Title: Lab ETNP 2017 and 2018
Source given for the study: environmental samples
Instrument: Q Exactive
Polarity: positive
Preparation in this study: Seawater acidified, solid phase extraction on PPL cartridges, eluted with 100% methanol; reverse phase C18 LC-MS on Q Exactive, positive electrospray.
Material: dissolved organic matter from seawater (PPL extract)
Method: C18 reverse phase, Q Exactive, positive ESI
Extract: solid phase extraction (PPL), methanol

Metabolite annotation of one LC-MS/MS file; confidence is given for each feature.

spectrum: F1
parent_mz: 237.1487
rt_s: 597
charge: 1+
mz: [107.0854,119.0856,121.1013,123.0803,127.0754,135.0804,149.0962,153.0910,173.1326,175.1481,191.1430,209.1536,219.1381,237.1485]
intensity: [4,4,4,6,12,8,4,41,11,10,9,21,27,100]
label: ["C8H11+","C9H11+","C9H13+","C8H11O+","C7H11O2+","C9H11O+","C10H13O+ (loss of C4H8O2)","C9H13O2+ (loss of C5H8O)","C13H17+ (loss of CH2O2 + H2O)","C13H19+ (loss of CH2O3)","C13H19O+ (loss of CH2O2)","C13H21O2+ (loss of CO)","C14H19O2+ (loss of H2O)","precursor"]
Assignment: C14H21O3+; most likely C14H20O3 as [M+H]+. No structure assigned. Estimated probability 0.71.

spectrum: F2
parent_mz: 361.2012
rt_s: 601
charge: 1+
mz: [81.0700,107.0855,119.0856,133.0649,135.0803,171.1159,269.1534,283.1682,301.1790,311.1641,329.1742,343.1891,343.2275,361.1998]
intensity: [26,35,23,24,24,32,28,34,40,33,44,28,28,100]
label: ["C6H9+","C8H11+","C9H11+","C9H9O+","C9H11O+","C13H15+","C18H21O2+ (loss of C3H8O3)","C19H23O2+ (loss of C2H6O3)","C19H25O3+ (loss of C2H4O2)","C20H23O3+ (loss of CH6O2)","C20H25O4+ (loss of CH4O)","C21H27O4+ (loss of H2O)",null,"precursor"]
Assignment: Ion formula C21H29O5+; adduct and structure open. Estimated probability 1.00.

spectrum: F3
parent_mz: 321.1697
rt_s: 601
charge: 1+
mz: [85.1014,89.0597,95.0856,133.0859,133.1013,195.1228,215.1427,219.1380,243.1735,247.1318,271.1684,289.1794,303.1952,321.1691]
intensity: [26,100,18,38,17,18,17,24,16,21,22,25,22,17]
label: ["C6H13+",null,"C7H11+",null,"C10H13+","C8H19O5+","C15H19O+","C14H19O2+","C17H23O+ (loss of CH2O4)","C15H19O3+ (loss of C3H6O2)",null,null,null,"precursor"]
Assignment: C18H25O5+; most likely C18H24O5 as [M+H]+. No structure assigned. Estimated probability 0.93.
